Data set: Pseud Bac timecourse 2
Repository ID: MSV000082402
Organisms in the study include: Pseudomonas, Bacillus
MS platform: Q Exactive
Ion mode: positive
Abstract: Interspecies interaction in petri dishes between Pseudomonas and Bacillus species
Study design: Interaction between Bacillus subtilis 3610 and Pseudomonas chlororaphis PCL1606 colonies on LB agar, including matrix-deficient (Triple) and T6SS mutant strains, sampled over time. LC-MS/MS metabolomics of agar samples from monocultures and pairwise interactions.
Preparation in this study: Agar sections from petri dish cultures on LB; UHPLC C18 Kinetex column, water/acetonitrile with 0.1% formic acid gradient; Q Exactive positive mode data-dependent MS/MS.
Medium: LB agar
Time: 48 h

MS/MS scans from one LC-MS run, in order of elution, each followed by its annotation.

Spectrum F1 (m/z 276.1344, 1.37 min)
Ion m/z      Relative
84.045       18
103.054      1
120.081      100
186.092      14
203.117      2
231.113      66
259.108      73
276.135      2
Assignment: Main product ions: 259.108 C14H15N2O3+, 231.113 C13H15N2O2+, 120.081 C8H10N+, 84.045 C4H6NO+. Ion formula C14H18N3O3+; adduct and structure open. Likely class: Carboxylic acids and derivatives. Confidence 1.00.

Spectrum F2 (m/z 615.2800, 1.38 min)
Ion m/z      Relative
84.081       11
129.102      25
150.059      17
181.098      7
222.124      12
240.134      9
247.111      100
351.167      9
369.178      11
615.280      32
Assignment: Main product ions: 369.178 C16H25N4O6+, 222.124 C11H16N3O2+, 150.059 C5H12NO2S+, 129.102 C6H13N2O+. Likely formula C26H42N6O9S ([M+H]+, ion C26H43N6O9S+). Confidence 0.96.
Candidates for C26H42N6O9S [M+H]+, with the chance of each: CSCCC(NC(=O)C1CCCN1C(=O)C(CCC(=O)O)NC(=O)C(CCCCN)NC(=O)C1CCC(=O)N1)C(=O)O (in silico), p=0.23; none of these, p=0.77

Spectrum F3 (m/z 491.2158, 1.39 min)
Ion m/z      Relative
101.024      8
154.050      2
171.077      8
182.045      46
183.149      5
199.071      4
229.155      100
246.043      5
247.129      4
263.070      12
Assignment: Fragments: 229.155 C11H21N2O3+, 182.045 C8H8NO4+, 171.077 C7H11N2O3+. Ion formula C20H35N4O8S+; adduct and structure open. Confidence 1.00.

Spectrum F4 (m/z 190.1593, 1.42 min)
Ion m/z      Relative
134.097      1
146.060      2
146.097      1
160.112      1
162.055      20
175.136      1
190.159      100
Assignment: Not annotated.

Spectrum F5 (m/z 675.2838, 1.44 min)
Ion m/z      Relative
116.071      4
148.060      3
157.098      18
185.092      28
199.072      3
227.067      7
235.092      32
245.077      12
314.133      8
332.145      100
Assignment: Peaks explained: 332.145 C13H22N3O7+, 245.077 C9H13N2O6+, 235.092 C8H15N2O6+, 185.092 C8H13N2O3+, 157.098 C7H13N2O2+. Ion formula C27H43N6O14+; adduct and structure open. Likely class: Polypeptides. Confidence 0.99.

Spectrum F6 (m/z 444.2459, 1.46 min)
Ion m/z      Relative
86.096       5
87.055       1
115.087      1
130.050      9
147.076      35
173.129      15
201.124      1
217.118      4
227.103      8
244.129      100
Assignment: Peaks explained: 244.129 C10H18N3O4+, 173.129 C8H17N2O2+, 147.076 C5H11N2O3+, 130.050 C5H8NO3+. Likely formula C19H33N5O7 ([M+H]+, ion C19H34N5O7+). Confidence 0.99.
Candidates for C19H33N5O7 [M+H]+, with the chance of each: CCC(C)C(NC(=O)C(N)CO)C(=O)N1CCCC1C(=O)NC(CCC(N)=O)C(=O)O (in silico), p=0.13; CC(C)CC(NC(=O)C(N)CO)C(=O)N1CCCC1C(=O)NC(CCC(N)=O)C(=O)O (in silico), p=0.06; none of these, p=0.81

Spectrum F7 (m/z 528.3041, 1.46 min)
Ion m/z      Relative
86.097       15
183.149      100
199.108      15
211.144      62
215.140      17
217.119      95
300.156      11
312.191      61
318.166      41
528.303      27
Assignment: Peaks explained: 217.119 C9H17N2O4+, 183.149 C10H19N2O+. Likely formula C24H41N5O8 ([M+H]+, ion C24H42N5O8+). Likely class: Polypeptides. Confidence 1.00.
Candidates for C24H41N5O8 [M+H]+, with the chance of each: CC(C)CC(NC(=O)C1CCCN1)C(=O)NC(C(=O)N1CCCC1C(=O)NC(C(=O)O)C(C)O)C(C)O (in silico), p=0.13; CCC(C)C(NC(=O)C1CCCN1)C(=O)NC(C(=O)N1CCCC1C(=O)NC(C(=O)O)C(C)O)C(C)O (in silico), p=0.05; none of these, p=0.82

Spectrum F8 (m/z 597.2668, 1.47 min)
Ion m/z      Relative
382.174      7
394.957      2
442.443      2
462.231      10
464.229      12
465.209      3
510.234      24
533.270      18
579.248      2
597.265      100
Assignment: No confident match or formula.

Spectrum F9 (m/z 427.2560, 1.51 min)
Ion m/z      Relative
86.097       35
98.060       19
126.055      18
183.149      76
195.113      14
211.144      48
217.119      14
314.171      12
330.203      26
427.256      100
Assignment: Ion formula C20H35N4O6+; adduct and structure open. May be an in-source fragment. Confidence 1.00.

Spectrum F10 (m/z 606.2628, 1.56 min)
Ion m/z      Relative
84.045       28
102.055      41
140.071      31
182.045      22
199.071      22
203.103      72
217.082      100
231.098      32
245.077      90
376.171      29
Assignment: Peaks explained: 245.077 C9H13N2O6+, 217.082 C8H13N2O5+. Likely formula C24H39N5O13 ([M+H]+, ion C24H40N5O13+). Confidence 0.93.

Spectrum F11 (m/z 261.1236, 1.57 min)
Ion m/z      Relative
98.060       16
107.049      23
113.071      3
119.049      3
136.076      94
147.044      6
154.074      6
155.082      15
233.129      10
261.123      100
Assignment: Diagnostic: 136.076 tyrosine immonium, 107.049 hydroxybenzyl. C14H16N2O3, seen as [M+H]+. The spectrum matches cyclo(tyrosyl-prolyl), O=C1C(Cc2ccc(O)cc2)N=C(O)C2CCCN12 (MSI level 2).

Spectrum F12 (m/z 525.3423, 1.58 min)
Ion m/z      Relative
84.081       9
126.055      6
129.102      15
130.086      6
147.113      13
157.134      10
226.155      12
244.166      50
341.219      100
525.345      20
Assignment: Likely formula C25H44N6O6 ([M+H]+, ion C25H45N6O6+). Confidence 0.99.
Candidates for C25H44N6O6 [M+H]+, with the chance of each: CCC(C)C(NC(=O)C(C)N)C(=O)N1CCCC1C(=O)N1CCCC1C(=O)NC(CCCCN)C(=O)O (in silico), p=0.15; CC(C)CC(NC(=O)C(C)N)C(=O)N1CCCC1C(=O)N1CCCC1C(=O)NC(CCCCN)C(=O)O (in silico), p=0.09; none of these, p=0.76

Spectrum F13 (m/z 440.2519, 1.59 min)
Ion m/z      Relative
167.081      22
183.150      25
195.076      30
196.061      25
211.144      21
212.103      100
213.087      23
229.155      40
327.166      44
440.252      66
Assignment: Main product ions: 327.166 C14H23N4O5+, 212.103 C9H14N3O3+. Likely formula C20H33N5O6 ([M+H]+, ion C20H34N5O6+). Confidence 0.99.
Candidates for C20H33N5O6 [M+H]+, with the chance of each: CC(C)CC(N)C(=O)N1CCCC1C(=O)NC(CC(N)=O)C(=O)N1CCCC1C(=O)O (in silico), p=0.06; CCC(C)C(N)C(=O)N1CCCC1C(=O)NC(CC(N)=O)C(=O)N1CCCC1C(=O)O (in silico), p=0.04; none of these, p=0.90

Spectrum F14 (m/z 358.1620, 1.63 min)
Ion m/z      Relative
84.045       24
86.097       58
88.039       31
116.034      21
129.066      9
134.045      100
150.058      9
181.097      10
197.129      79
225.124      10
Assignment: Fragment formulas: 197.129 C10H17N2O2+, 134.045 C4H8NO4+. Ion formula C15H24N3O7+; adduct and structure open. May be an in-source fragment. Confidence 0.99.

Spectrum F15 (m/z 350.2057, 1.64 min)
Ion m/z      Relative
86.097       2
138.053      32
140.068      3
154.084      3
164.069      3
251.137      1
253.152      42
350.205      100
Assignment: Peaks explained: 253.152 C11H22N2NaO3+, 140.068 C5H11NNaO2+, 138.053 C5H9NNaO2+. Ion formula C16H29N3NaO4+; adduct and structure open. May be an in-source fragment. Confidence 0.99.

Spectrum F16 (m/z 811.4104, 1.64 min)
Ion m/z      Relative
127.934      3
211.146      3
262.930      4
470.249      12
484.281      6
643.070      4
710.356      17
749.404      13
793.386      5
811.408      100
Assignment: No annotation.

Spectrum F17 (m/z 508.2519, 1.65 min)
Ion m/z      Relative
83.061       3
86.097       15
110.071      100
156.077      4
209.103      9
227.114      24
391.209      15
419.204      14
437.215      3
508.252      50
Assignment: Fragment formulas: 419.204 C19H27N6O5+, 391.209 C18H27N6O4+, 227.114 C9H15N4O3+, 209.103 C9H13N4O2+, 110.071 C5H8N3+, 86.097 C5H12N+. Likely formula C22H33N7O7 ([M+H]+, ion C22H34N7O7+). Confidence 0.96.
Candidates for C22H33N7O7 [M+H]+, with the chance of each: CCC(C)C(NC(=O)CNC(=O)C1CCC(=O)N1)C(=O)NC(Cc1cnc[nH]1)C(=O)NC(C)C(=O)O (in silico), p=0.21; none of these, p=0.79

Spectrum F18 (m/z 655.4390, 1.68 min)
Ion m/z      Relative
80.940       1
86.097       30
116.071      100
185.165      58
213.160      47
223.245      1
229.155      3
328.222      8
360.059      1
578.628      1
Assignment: Assigned ions: 213.160 C11H21N2O2+, 185.165 C10H21N2O+, 116.071 C5H10NO2+, 86.097 C5H12N+. Ion formula C32H59N6O8+; adduct and structure open. Confidence 1.00.
Candidates for C16H29N3O4 [2M+H]+, with the chance of each: Val-Ile-Pro, CCC(C)C(NC(=O)C(N)C(C)C)C(=O)N1CCCC1C(=O)O, p=0.10; Val-Leu-Pro, CC(C)CC(NC(=O)C(N)C(C)C)C(=O)N1CCCC1C(=O)O, p=0.04; none of these, p=0.86

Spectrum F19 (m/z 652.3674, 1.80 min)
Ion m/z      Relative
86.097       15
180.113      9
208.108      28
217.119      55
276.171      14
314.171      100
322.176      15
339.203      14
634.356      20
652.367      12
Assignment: Fragment formulas: 634.356 C30H48N7O8+, 314.171 C14H24N3O5+, 217.119 C9H17N2O4+, 208.108 C10H14N3O2+. Likely formula C30H49N7O9 ([M+H]+, ion C30H50N7O9+). Confidence 0.98.
Candidates for C30H49N7O9 [M+H]+, with the chance of each: CC(C)CC(NC(=O)C1CCCN1C(=O)C(N)CCC(N)=O)C(=O)N1CCCC1C(=O)N1CCCC1C(=O)NC(C(=O)O)C(C)O (in silico), p=0.16; none of these, p=0.84

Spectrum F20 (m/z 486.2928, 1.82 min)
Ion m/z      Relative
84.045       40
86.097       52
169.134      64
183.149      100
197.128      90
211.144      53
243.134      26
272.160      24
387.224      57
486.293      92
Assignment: Fragments: 387.224 C17H31N4O6+, 197.128 C10H17N2O2+, 183.149 C10H19N2O+, 169.134 C9H17N2O+. Likely formula C22H39N5O7 ([M+H]+, ion C22H40N5O7+). Confidence 0.98.

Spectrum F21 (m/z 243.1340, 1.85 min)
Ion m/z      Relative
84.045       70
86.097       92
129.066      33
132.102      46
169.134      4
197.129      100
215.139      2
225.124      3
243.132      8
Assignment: Fragment formulas: 197.129 C10H17N2O2+, 86.097 C5H12N+, 84.045 C4H6NO+. Ion formula C11H19N2O4+; adduct and structure open. Confidence 1.00.

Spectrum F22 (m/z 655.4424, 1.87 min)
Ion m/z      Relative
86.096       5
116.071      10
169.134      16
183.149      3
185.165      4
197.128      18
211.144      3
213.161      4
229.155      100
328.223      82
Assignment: Main product ions: 328.223 C16H30N3O4+, 229.155 C11H21N2O3+. Ion formula C32H59N6O8+; adduct and structure open. Confidence 0.99.

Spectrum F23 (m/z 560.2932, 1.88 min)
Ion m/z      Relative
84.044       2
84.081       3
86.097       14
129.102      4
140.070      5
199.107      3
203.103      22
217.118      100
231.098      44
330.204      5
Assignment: Assigned ions: 231.098 C9H15N2O5+, 217.118 C9H17N2O4+, 203.103 C8H15N2O4+. Likely formula C24H41N5O10 ([M+H]+, ion C24H42N5O10+). Confidence 0.97.
Candidates for C24H41N5O10 [M+H]+, with the chance of each: CCC(C)C(NC(=O)C(CCC(=O)O)NC(=O)C(N)C(C)O)C(=O)N1CCCC1C(=O)NC(C(=O)O)C(C)O (in silico), p=0.12; CC(C)CC(NC(=O)C(CCC(=O)O)NC(=O)C(N)C(C)O)C(=O)N1CCCC1C(=O)NC(C(=O)O)C(C)O (in silico), p=0.07; none of these, p=0.81

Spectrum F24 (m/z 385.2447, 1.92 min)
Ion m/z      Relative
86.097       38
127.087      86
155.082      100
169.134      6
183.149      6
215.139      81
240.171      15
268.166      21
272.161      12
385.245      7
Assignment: Main product ions: 215.139 C10H19N2O3+, 155.082 C7H11N2O2+, 127.087 C6H11N2O+, 86.097 C5H12N+. Likely formula C18H32N4O5 ([M+H]+, ion C18H33N4O5+). Confidence 0.97.
Candidates for C18H32N4O5 [M+H]+, with the chance of each: CCC(C)C(N)C(=O)NCC(=O)N1CCCC1C(=O)NC(C(=O)O)C(C)C (in silico), p=0.11; CC(C)CC(N)C(=O)NCC(=O)N1CCCC1C(=O)NC(C(=O)O)C(C)C (in silico), p=0.11; none of these, p=0.78

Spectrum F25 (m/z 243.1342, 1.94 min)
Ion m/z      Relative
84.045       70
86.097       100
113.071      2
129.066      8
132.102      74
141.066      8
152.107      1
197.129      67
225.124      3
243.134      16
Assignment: Fragment formulas: 197.129 C10H17N2O2+, 132.102 C6H14NO2+, 86.097 C5H12N+, 84.045 C4H6NO+. Ion formula C11H19N2O4+; adduct and structure open. Confidence 1.00.

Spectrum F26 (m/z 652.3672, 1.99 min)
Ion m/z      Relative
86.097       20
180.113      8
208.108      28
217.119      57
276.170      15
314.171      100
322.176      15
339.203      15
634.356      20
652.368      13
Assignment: Fragment formulas: 634.356 C30H48N7O8+, 314.171 C14H24N3O5+, 217.119 C9H17N2O4+, 208.108 C10H14N3O2+. Likely formula C30H49N7O9 ([M+H]+, ion C30H50N7O9+). Confidence 0.98.
Candidates for C30H49N7O9 [M+H]+, with the chance of each: CC(C)CC(NC(=O)C1CCCN1C(=O)C(N)CCC(N)=O)C(=O)N1CCCC1C(=O)N1CCCC1C(=O)NC(C(=O)O)C(C)O (in silico), p=0.16; none of these, p=0.84

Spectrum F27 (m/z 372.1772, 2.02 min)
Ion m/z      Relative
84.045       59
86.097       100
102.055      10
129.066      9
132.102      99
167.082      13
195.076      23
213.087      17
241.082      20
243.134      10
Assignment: Main product ions: 132.102 C6H14NO2+, 86.097 C5H12N+. Ion formula C16H26N3O7+; adduct and structure open. Confidence 1.00.
Candidates for C16H27N3O8 [M+H-H2O]+, with the chance of each: Glu-Glu-Leu, CC(C)CC(NC(=O)C(CCC(=O)O)NC(=O)C(N)CCC(=O)O)C(=O)O, p=0.10; Glu-Glu-Ile, CCC(C)C(NC(=O)C(CCC(=O)O)NC(=O)C(N)CCC(=O)O)C(=O)O, p=0.04; none of these, p=0.86

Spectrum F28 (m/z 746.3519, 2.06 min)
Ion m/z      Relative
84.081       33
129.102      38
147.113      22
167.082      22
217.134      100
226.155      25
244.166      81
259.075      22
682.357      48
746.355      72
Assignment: Main product ions: 244.166 C11H22N3O3+, 226.155 C11H20N3O2+, 217.134 C13H17N2O+, 167.082 C8H11N2O2+, 129.102 C6H13N2O+, 84.081 C5H10N+. Likely formula C35H51N7O9S ([M+H]+, ion C35H52N7O9S+). Confidence 0.94.
Candidates for C35H51N7O9S [M+H]+, with the chance of each: CS(=O)CCC(NC(=O)C1CCC(=O)N1)C(=O)N1CCCC1C(=O)NC(Cc1ccccc1)C(=O)N1CCCC1C(=O)NC(CCCCN)C(=O)O (in silico), p=0.21; none of these, p=0.79

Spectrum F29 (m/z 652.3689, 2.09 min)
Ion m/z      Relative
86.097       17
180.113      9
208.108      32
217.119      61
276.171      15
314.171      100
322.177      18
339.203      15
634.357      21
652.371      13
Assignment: Fragment formulas: 314.171 C14H24N3O5+, 217.119 C9H17N2O4+, 208.108 C10H14N3O2+. Likely formula C30H49N7O9 ([M+H]+, ion C30H50N7O9+). Confidence 0.98.
Candidates for C30H49N7O9 [M+H]+, with the chance of each: CC(C)CC(NC(=O)C1CCCN1C(=O)C(N)CCC(N)=O)C(=O)N1CCCC1C(=O)N1CCCC1C(=O)NC(C(=O)O)C(C)O (in silico), p=0.16; none of these, p=0.84

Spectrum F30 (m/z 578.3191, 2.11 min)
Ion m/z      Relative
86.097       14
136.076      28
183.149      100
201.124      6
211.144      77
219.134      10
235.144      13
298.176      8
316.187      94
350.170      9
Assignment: Fragments: 316.187 C14H26N3O5+, 235.144 C13H19N2O2+, 211.144 C11H19N2O2+, 183.149 C10H19N2O+, 136.076 C8H10NO+, 86.097 C5H12N+. Likely formula C28H43N5O8 ([M+H]+, ion C28H44N5O8+). Confidence 0.99.
